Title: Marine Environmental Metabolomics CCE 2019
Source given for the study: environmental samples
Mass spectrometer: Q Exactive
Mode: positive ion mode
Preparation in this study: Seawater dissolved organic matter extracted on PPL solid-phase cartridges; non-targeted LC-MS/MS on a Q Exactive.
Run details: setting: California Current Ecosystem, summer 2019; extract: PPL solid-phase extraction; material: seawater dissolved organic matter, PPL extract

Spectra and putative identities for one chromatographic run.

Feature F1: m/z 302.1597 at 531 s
dominant (> 50 %)	165.0911 [C10H13O2+]	285.1331 [C14H21O6+ (loss of NH3)]
major (15–50 %)	127.0757 [C7H11O2+]	141.0547 [C7H9O3+]	179.1067 [C11H15O2+]	181.1225 [C11H17O2+]	225.1121 [C12H17O4+ (loss of C2H7NO2)]
minor (4–15 %)	99.0809 [C6H11O+]	121.1015 [C9H13+]	139.0753 [C8H11O2+]	153.1276 [C10H17O+]	170.1543 [C10H20NO+]	187.0601 [C8H11O5+]	193.0863 [C11H13O3+]	197.1172 [C11H17O3+]	221.1175 [C13H17O3+ (loss of CH7NO3)]	253.1429	267.1225 [C14H19O5+ (loss of H2O + NH3)]
-> Likely formula C14H20O6 ([M+NH4]+, ion C14H24NO6+). (p = 0.97)

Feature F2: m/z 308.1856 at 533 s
dominant (> 50 %)	193.0860 [C11H13O3+]	291.1591 [C17H23O4+ (loss of NH3)]
major (15–50 %)	99.0809 [C6H11O+]	161.0598 [C10H9O2+]
minor (4–15 %)	133.0648 [C9H9O+]	151.0754 [C9H11O2+]	159.0806 [C11H11O+]	165.0913 [C10H13O2+]	175.0753 [C11H11O2+]	185.0597	201.1273 [C14H17O+]	203.0699	213.1273 [C15H17O+ (loss of C2H9NO3)]	217.0859	231.1376 [C15H19O2+ (loss of C2H7NO2)]	241.1219 [C16H17O2+ (loss of CH9NO2)]	273.1489 [C17H21O3+ (loss of H2O + NH3)]	308.1876 [C17H26NO4+ (precursor)]
-> Likely formula C17H22O4 ([M+NH4]+, ion C17H26NO4+). (p = 0.99)

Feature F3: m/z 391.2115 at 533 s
dominant (> 50 %)	173.0962 [C12H13O+]
major (15–50 %)	149.0234 [C8H5O3+]	299.1639 [C19H23O3+ (loss of C3H8O3)]
minor (4–15 %)	115.0757 [C6H11O2+]	135.0804 [C9H11O+]	143.0704 [C7H11O3+]	149.0962 [C10H13O+]	161.0960 [C11H13O+]	201.0912 [C13H13O2+]	239.1431 [C17H19O+]	281.1535 [C19H21O2+]	309.1483 [C20H21O3+ (loss of C2H10O3)]	327.1591 [C20H23O4+ (loss of C2H8O2)]	350.2303	391.2121 [C22H31O6+ (precursor)]
trace (≤ 4 %)	93.0703	223.0952	313.1797
-> The ion is C22H31O6+. (p = 0.99)

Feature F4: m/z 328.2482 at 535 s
dominant (> 50 %)	158.1176 [C8H16NO2+]
major (15–50 %)	140.1070 [C8H14NO+]	176.1282 [C8H18NO3+]	328.2483 [C18H34NO4+ (precursor)]
minor (4–15 %)	81.0705	95.0861	99.0809	123.0807 [C8H11O+]	141.0911	310.2375 [C18H32NO3+ (loss of H2O)]
trace (≤ 4 %)	84.0450	93.0704	97.0652	98.0605	98.0968	107.0859 [C8H11+]	112.1126 [C7H14N+]	135.1169 [C10H15+]
-> C18H33NO4, [M+H]+: CC(C)CC1NC(=O)CCCCCCCC(C)OC(=O)CC1O or an isomer (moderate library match).

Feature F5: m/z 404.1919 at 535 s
dominant (> 50 %)	91.0548 [C7H7+]	151.0754 [C9H11O2+]
major (15–50 %)	119.0494 [C8H7O+]	137.0598 [C8H9O2+]	147.0441	179.0703 [C10H11O3+]
minor (4–15 %)	103.0546 [C8H7+]	105.0339	109.0652 [C7H9O+]	197.0809 [C10H13O4+]	211.0964
trace (≤ 4 %)	93.0704 [C7H9+]	95.0496 [C6H7O+]	105.0704 [C8H9+]	107.0860 [C8H11+]	118.0415	123.0807 [C8H11O+]	165.0546 [C9H9O3+]
-> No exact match. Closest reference: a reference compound, COc1c(CCC(=O)O)cccc1OC1OC(CO)C(O)C(O)C1O ([M+NH4]+ 376.1602), shifted by +28.0313 (+C2H4). Ion C18H30NO9+, neutral C18H26O9. The formula is firmer than the structure.

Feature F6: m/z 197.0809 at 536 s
dominant (> 50 %)	197.0811 [C10H13O4+ (precursor)]
major (15–50 %)	81.0705 [C6H9+]	95.0860 [C7H11+]	109.0650 [C7H9O+ (loss of C3H4O3)]	109.1016 [C8H13+ (loss of C2O4)]	119.0860 [C9H11+ (loss of CH2O4)]	123.0808 [C8H11O+ (loss of C2H2O3)]	137.0598 [C8H9O2+ (loss of C2H4O2)]	137.0961	151.0755 [C9H11O2+ (loss of CH2O2)]	154.0625 [C8H10O3+•]	169.0862 [C9H13O3+ (loss of CO)]	179.1065	182.0576 [C9H10O4+•]
minor (4–15 %)	105.0704 [C8H9+ (loss of C2H4O4)]	107.0859 [C8H11+ (loss of C2H2O4)]	133.1011	153.1390
-> Likely formula C10H12O4 ([M+H]+, ion C10H13O4+). (p = 0.92).
Ranked candidates for C10H12O4 [M+H]+: 2,6-dimethoxy-3,5-dimethylcyclohexa-2,5-diene-1,4-dione, COC1=C(C)C(=O)C(C)=C(OC)C1=O (0.08) | Cantharidin, CC12C(=O)OC(=O)C1(C)C1CCC2O1 (0.04) | Aurantiogliocladin, COC1=C(OC)C(=O)C(C)=C(C)C1=O (0.04) | something else (0.84)

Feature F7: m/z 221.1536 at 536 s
dominant (> 50 %)	121.1014 [C9H13+]	147.1168 [C11H15+ (loss of C3H6O2)]	163.1117 [C11H15O+ (loss of C3H6O)]	189.1274 [C13H17O+ (loss of CH4O)]	221.1535 [C14H21O2+ (precursor)]
major (15–50 %)	123.0806 [C8H11O+ (loss of C6H10O)]	165.0910 [C10H13O2+ (loss of C4H8)]
minor (4–15 %)	105.0702 [C8H9+]	119.0857 [C9H11+]	131.0857 [C10H11+ (loss of C4H10O2)]	133.1013	135.0805 [C9H11O+ (loss of C5H10O)]	145.1012	161.0961 [C11H13O+ (loss of C3H8O)]	161.1324 [C12H17+ (loss of C2H4O2)]	171.1168 [C13H15+ (loss of CH6O2)]	174.1041
trace (≤ 4 %)	91.0546
-> The ion is C14H21O2+. (p = 1.00)

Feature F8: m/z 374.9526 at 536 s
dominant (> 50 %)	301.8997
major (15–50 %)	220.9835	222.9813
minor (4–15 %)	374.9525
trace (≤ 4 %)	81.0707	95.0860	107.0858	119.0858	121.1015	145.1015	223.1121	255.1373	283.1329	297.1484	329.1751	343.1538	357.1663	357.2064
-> Unassigned.

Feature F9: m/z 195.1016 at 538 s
dominant (> 50 %)	135.0806 [C9H11O+ (loss of C2H4O2)]
major (15–50 %)	93.0704 [C7H9+]	107.0859 [C8H11+ (loss of C3H4O3)]	121.0651 [C8H9O+ (loss of C3H6O2)]	121.1015 [C9H13+ (loss of C2H2O3)]	135.1169	139.0755 [C8H11O2+ (loss of C3H4O)]	149.0961 [C10H13O+ (loss of CH2O2)]	163.0755 [C10H11O2+ (loss of CH4O)]	195.1018 [C11H15O3+ (precursor)]
minor (4–15 %)	79.0549 [C6H7+]	81.0704 [C6H9+]	91.0548 [C7H7+]	95.0860 [C7H11+]	137.0963 [C9H13O+ (loss of C2H2O2)]	149.1328	177.0913 [C11H13O2+ (loss of H2O)]	177.1267
-> The ion is C11H15O3+. (p = 1.00)

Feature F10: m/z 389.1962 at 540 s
dominant (> 50 %)	389.1957 [C22H29O6+ (precursor)]
major (15–50 %)	81.0704 [C6H9+]	93.0706 [C7H9+]	95.0860 [C7H11+]	107.0860 [C8H11+]	109.1017 [C8H13+]	119.0857 [C9H11+]	121.1014 [C9H13+]	123.0808 [C8H11O+]	131.0855 [C10H11+]	135.0804 [C9H11O+]	145.1014	157.1017 [C12H13+]	161.0961 [C11H13O+]	171.1165 [C13H15+]	173.0958 [C12H13O+]	357.1699 [C21H25O5+ (loss of CH4O)]	371.1842
-> The ion is C22H29O6+. (p = 1.00)

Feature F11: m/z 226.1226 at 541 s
dominant (> 50 %)	91.0548 [C7H7+]
major (15–50 %)	226.1233 [C15H16NO+ (precursor)]
minor (4–15 %)	75.0270	133.1014	148.0756 [C9H10NO+ (loss of C6H6)]	166.0946	173.1329	181.1013 [C14H13+ (loss of CH3NO)]
trace (≤ 4 %)	85.0655	105.0705	107.0860	110.1050	131.0856	148.1203	151.1124	154.1226	165.0919	191.1435
-> The ion is C15H16NO+. (p = 1.00)

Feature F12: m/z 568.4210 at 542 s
dominant (> 50 %)	568.4210 [C32H58NO7+ (precursor)]
major (15–50 %)	550.4105 [C32H56NO6+ (loss of H2O)]
minor (4–15 %)	95.0861 [C7H11+]	170.1176 [C9H16NO2+]	238.1802 [C14H24NO2+]	308.2221 [C18H30NO3+]	326.2325 [C18H32NO4+]	462.3581 [C28H48NO4+]	532.4001 [C32H54NO5+ (loss of 2 H2O)]
trace (≤ 4 %)	107.0859 [C8H11+]	110.0968 [C7H12N+]	116.0709 [C5H10NO2+]	119.0857 [C9H11+]	121.1014 [C9H13+]	138.0914 [C8H12NO+]	147.1168 [C11H15+]	444.3477	480.3686 [C28H50NO5+ (loss of C4H8O2)]
-> The ion is C32H58NO7+. (p = 0.99)

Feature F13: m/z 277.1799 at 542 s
dominant (> 50 %)	235.1693 [C15H23O2+ (loss of C2H2O)]	277.1796 [C17H25O3+ (precursor)]
major (15–50 %)	231.1379 [C15H19O2+ (loss of C2H6O)]
minor (4–15 %)	157.1013 [C12H13+]	161.0961 [C11H13O+]	171.1169 [C13H15+]	171.1380 [C10H19O2+]	175.0755 [C11H11O2+]	179.1066 [C11H15O2+ (loss of C6H10O)]	189.0911 [C12H13O2+ (loss of C5H12O)]	199.1116 [C14H15O+ (loss of C3H10O2)]	203.1068 [C13H15O2+ (loss of C4H10O)]	217.0869	217.1223 [C14H17O2+ (loss of C3H8O)]	241.1224	245.1167	259.1327	259.1689 [C17H23O2+ (loss of H2O)]
-> The ion is C17H25O3+. (p = 0.99)

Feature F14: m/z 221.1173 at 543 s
dominant (> 50 %)	85.0290 [C4H5O2+]	161.0961 [C11H13O+ (loss of C2H4O2)]	221.1170 [C13H17O3+ (precursor)]
major (15–50 %)	105.0702 [C8H9+]	119.0859 [C9H11+]	133.1014	137.0963 [C9H13O+ (loss of C4H4O2)]	147.1170 [C11H15+ (loss of C2H2O3)]	175.1118 [C12H15O+ (loss of CH2O2)]	189.0909 [C12H13O2+ (loss of CH4O)]	203.1065 [C13H15O2+ (loss of H2O)]
minor (4–15 %)	93.0704 [C7H9+]	95.0861 [C7H11+]	121.0653 [C8H9O+]	143.0856 [C11H11+ (loss of C2H6O3)]	147.0806 [C10H11O+ (loss of C3H6O2)]	161.1326	163.0755 [C10H11O2+ (loss of C3H6O)]
-> The ion is C13H17O3+. (p = 1.00)

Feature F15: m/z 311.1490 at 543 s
dominant (> 50 %)	173.0962 [C12H13O+]	177.0912 [C11H13O2+]	205.0862 [C12H13O3+]	219.1016 [C13H15O3+ (loss of C3H8O3)]	251.1284 [C14H19O4+ (loss of C2H4O2)]	279.1231 [C15H19O5+ (loss of CH4O)]
major (15–50 %)	119.0859 [C9H11+]	121.1016 [C9H13+]	131.0860 [C10H11+]	145.1012	149.0963 [C10H13O+]	155.1065 [C9H15O2+]	159.0804 [C11H11O+]	163.0755 [C10H11O2+]	191.1066 [C12H15O2+]	201.0916 [C13H13O2+]	209.1177 [C12H17O3+]	247.0967 [C14H15O4+ (loss of C2H8O2)]
-> Likely formula C16H22O6 ([M+H]+, ion C16H23O6+). (p = 0.94).
Ranked candidates for C16H22O6 [M+H]+: COC(=O)CCc1oc(CCCC(C)=O)c(C)c1C(=O)OC (0.07) | trimethyl 6,7-dimethylidenecyclooctane-1,1,4-tricarboxylate, C=C1CC(C(=O)OC)CCC(C(=O)OC)(C(=O)OC)CC1=C (0.03) | something else (0.90)

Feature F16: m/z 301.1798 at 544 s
dominant (> 50 %)	283.1695 [C19H23O2+ (loss of H2O)]	301.1804 [C19H25O3+ (precursor)]
major (15–50 %)	93.0705 [C7H9+]	107.0859 [C8H11+]	121.1014 [C9H13+]	123.1171 [C9H15+]	135.0807 [C9H11O+]	149.1326 [C11H17+]	159.1168 [C12H15+]	173.1325 [C13H17+]	177.0910 [C11H13O2+]	199.1119 [C14H15O+]	241.1227 [C16H17O2+ (loss of C3H8O)]	255.1744 [C18H23O+ (loss of CH2O2)]
minor (4–15 %)	109.1014 [C8H13+]	149.0962 [C10H13O+]	185.0962 [C13H13O+]	237.1644 [C18H21+ (loss of CH2O2 + H2O)]
-> The ion is C19H25O3+. (p = 1.00)

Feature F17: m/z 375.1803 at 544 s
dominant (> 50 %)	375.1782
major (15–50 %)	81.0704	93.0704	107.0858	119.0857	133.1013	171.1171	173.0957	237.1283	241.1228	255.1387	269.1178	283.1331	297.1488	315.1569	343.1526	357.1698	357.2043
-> No confident match or formula.

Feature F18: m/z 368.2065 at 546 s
dominant (> 50 %)	99.0445 [C5H7O2+]	179.1067 [C11H15O2+]	203.1068 [C13H15O2+]	221.1173 [C13H17O3+]	253.1432 [C14H21O4+]
major (15–50 %)	84.0450	97.0652 [C6H9O+]	105.0703 [C8H9+]	109.1015 [C8H13+]	116.0710	133.1013	151.1117 [C10H15O+]	161.0961 [C11H13O+]	175.1120 [C12H15O+]	177.1275 [C12H17O+]	193.1225 [C12H17O2+]	319.1540 [C18H23O5+ (loss of CH7NO)]	351.1798 [C19H27O6+ (loss of NH3)]
-> The ion is C19H30NO6+. (p = 0.99)

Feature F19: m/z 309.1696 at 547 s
dominant (> 50 %)	291.1592 [C17H23O4+ (loss of H2O)]	309.1701 [C17H25O5+ (precursor)]
minor (4–15 %)	107.0860 [C8H11+]	119.0857 [C9H11+]	133.1012	161.0961 [C11H13O+]	175.1119 [C12H15O+]	189.0911 [C12H13O2+]	189.1277 [C13H17O+]	203.1069 [C13H15O2+]	206.1257	207.1013 [C12H15O3+]	217.1222 [C14H17O2+ (loss of C3H8O3)]	231.1381 [C15H19O2+ (loss of C2H6O3)]	245.1537 [C16H21O2+ (loss of CH2O2 + H2O)]	249.1104	249.1483 [C15H21O3+ (loss of C2H4O2)]	277.1440 [C16H21O4+ (loss of CH4O)]
-> Likely formula C17H24O5 ([M+H]+, ion C17H25O5+). (p = 0.91)

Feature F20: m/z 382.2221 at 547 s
dominant (> 50 %)	187.1482 [C14H19+]	243.1743 [C17H23O+]	333.1693 [C19H25O5+ (loss of CH7NO)]
major (15–50 %)	173.1327 [C13H17+]	185.1328 [C14H17+]	201.1275 [C14H17O+]	225.1638 [C17H21+]	227.1795 [C17H23+]	241.1588 [C17H21O+]	259.1694 [C17H23O2+]	275.2007 [C18H27O2+]	287.1641 [C18H23O3+ (loss of C2H9NO3)]	305.1750 [C18H25O4+ (loss of C2H7NO2)]	315.1592 [C19H23O4+ (loss of CH9NO2)]	319.1904 [C19H27O4+ (loss of CH5NO2)]	347.1855 [C20H27O5+ (loss of H2O + NH3)]	350.2841	365.1955 [C20H29O6+ (loss of NH3)]
-> Likely formula C20H28O6 ([M+NH4]+, ion C20H32NO6+). (p = 0.99)

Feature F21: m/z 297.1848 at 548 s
dominant (> 50 %)	145.1013	159.1169 [C12H15+]	163.1118 [C11H15O+]	205.1227 [C13H17O2+ (loss of C7H8)]	247.1693 [C16H23O2+ (loss of C4H2)]	297.1850 [C20H25O2+ (precursor)]
major (15–50 %)	107.0860 [C8H11+]	119.0859 [C9H11+]	131.0858 [C10H11+]	133.1014	173.0968 [C12H13O+]	187.1120 [C13H15O+]	191.1068 [C12H15O2+]	201.1636 [C15H21+ (loss of C5H4O2)]	205.1587 [C14H21O+ (loss of C6H4O)]	219.1380 [C14H19O2+ (loss of C6H6)]	233.1163	265.1441
-> The ion is C20H25O2+. (p = 1.00)

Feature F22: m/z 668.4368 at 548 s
dominant (> 50 %)	668.4372 [C36H62NO10+ (precursor)]
major (15–50 %)	536.3947 [C31H54NO6+]
minor (4–15 %)	156.1019 [C8H14NO2+]	238.1801 [C14H24NO2+]	500.3734 [C31H50NO4+]	518.3847 [C31H52NO5+]
trace (≤ 4 %)	81.0704 [C6H9+]	93.0704 [C7H9+]	95.0862 [C7H11+]	105.0703 [C8H9+]	107.0861 [C8H11+]	110.0969 [C7H12N+]	133.1012	210.1847	294.2069 [C17H28NO3+]	312.2155	426.3377 [C28H44NO2+]	444.3477 [C28H46NO3+]
-> Ion formula probably C36H62NO10+. (p = 0.75)

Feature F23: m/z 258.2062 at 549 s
dominant (> 50 %)	226.1802 [C13H24NO2+ (loss of CH4O)]
major (15–50 %)	81.0706 [C6H9+]	163.1483 [C12H19+ (loss of C2H9NO3)]	180.1747 [C12H22N+ (loss of C2H6O3)]
minor (4–15 %)	83.0862 [C6H11+]	93.0704 [C7H9+]	95.0861 [C7H11+]	97.1018 [C7H13+]	107.0859 [C8H11+]	109.1016 [C8H13+]	121.1014 [C9H13+]	131.0861 [C10H11+]	135.1172 [C10H15+]	173.1323 [C13H17+ (loss of CH11NO3)]	181.1585 [C12H21O+ (loss of C2H7NO2)]	208.1695 [C13H22NO+ (loss of CH6O2)]	222.2224	223.1699 [C14H23O2+ (loss of H2O + NH3)]
-> The ion is C14H28NO3+. Class: Fatty Acyls. (p = 1.00)

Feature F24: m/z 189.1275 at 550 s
dominant (> 50 %)	189.1274 [C13H17O+ (precursor)]
major (15–50 %)	174.1040 [C12H14O+•]
minor (4–15 %)	105.0702 [C8H9+ (loss of C5H8O)]	119.0859 [C9H11+ (loss of C4H6O)]	133.1013	143.0855 [C11H11+ (loss of C2H6O)]	145.1010	147.0806 [C10H11O+ (loss of C3H6)]	147.1168 [C11H15+ (loss of C2H2O)]	156.0933 [C12H12+•]	161.0962 [C11H13O+ (loss of C2H4)]	161.1323 [C12H17+ (loss of CO)]	171.1168 [C13H15+ (loss of H2O)]
trace (≤ 4 %)	91.0548 [C7H7+ (loss of C6H10O)]	129.0702 [C10H9+ (loss of C3H8O)]	131.0856 [C10H11+ (loss of C3H6O)]	133.0652 [C9H9O+ (loss of C4H8)]	159.0808 [C11H11O+ (loss of C2H6)]
-> The ion is C13H17O+. (p = 1.00)

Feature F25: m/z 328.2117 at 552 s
dominant (> 50 %)	155.1067 [C9H15O2+]	181.0495	209.1171 [C12H17O3+]	237.1119
major (15–50 %)	119.0858 [C9H11+]	139.0389 [C7H7O3+]	158.1178 [C8H16NO2+]	159.0807 [C11H11O+]	191.1070	199.0602 [C9H11O5+]	219.1021	233.1534 [C15H21O2+ (loss of C2H9NO3)]	247.1326 [C15H19O3+ (loss of C2H11NO2)]	261.1485 [C16H21O3+ (loss of CH9NO2)]	279.1234	279.1592 [C16H23O4+ (loss of CH7NO)]	293.1754 [C17H25O4+ (loss of H2O + NH3)]	311.1856 [C17H27O5+ (loss of NH3)]
-> The ion is C17H30NO5+. (p = 0.99)

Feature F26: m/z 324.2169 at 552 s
dominant (> 50 %)	155.1066 [C9H15O2+]
major (15–50 %)	113.0964 [C7H13O+]
minor (4–15 %)	95.0860 [C7H11+]	97.0653 [C6H9O+]	109.0652 [C7H9O+]	151.0754 [C9H11O2+]	193.1588 [C13H21O+]	205.1223 [C13H17O2+]	231.1379 [C15H19O2+ (loss of C3H11NO2)]	249.1484 [C15H21O3+ (loss of C3H9NO)]
trace (≤ 4 %)	93.0704	137.0962	151.1116	163.1117	173.0962	189.1273	233.1534	307.1900
-> The ion is C18H30NO4+. (p = 1.00)

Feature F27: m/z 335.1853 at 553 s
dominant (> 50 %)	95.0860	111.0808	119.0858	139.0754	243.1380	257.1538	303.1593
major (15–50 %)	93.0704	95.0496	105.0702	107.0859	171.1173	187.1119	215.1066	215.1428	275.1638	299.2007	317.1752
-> Unassigned.

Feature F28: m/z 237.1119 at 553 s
dominant (> 50 %)	209.1172 [C12H17O3+ (loss of CO)]
major (15–50 %)	111.0444 [C6H7O2+]	153.0547 [C8H9O3+ (loss of C5H8O)]	191.1067 [C12H15O2+ (loss of CH2O2)]	205.1224
minor (4–15 %)	83.0498 [C5H7O+]	125.0599 [C7H9O2+]	163.1118 [C11H15O+ (loss of C2H2O3)]	177.1275	181.0495 [C9H9O4+ (loss of C4H8)]	181.1223 [C11H17O2+ (loss of C2O2)]	195.1016 [C11H15O3+ (loss of C2H2O)]	237.1115 [C13H17O4+ (precursor)]
trace (≤ 4 %)	121.1014	135.0443	145.1012	159.1169	219.1016
-> The ion is C13H17O4+. (p = 0.99)

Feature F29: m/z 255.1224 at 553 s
dominant (> 50 %)	209.1172 [C12H17O3+ (loss of CH2O2)]
major (15–50 %)	237.1121 [C13H17O4+ (loss of H2O)]
minor (4–15 %)	111.0444 [C6H7O2+]	153.0547 [C8H9O3+]	181.1222 [C11H17O2+ (loss of C2H2O3)]	191.1066 [C12H15O2+ (loss of CH2O2 + H2O)]
trace (≤ 4 %)	83.0498	107.0859	109.1015	121.1015	125.0599	135.1169	163.1118	177.1275	181.0495	191.1793	219.1741	237.1845
-> The ion is C13H19O5+. (p = 1.00)
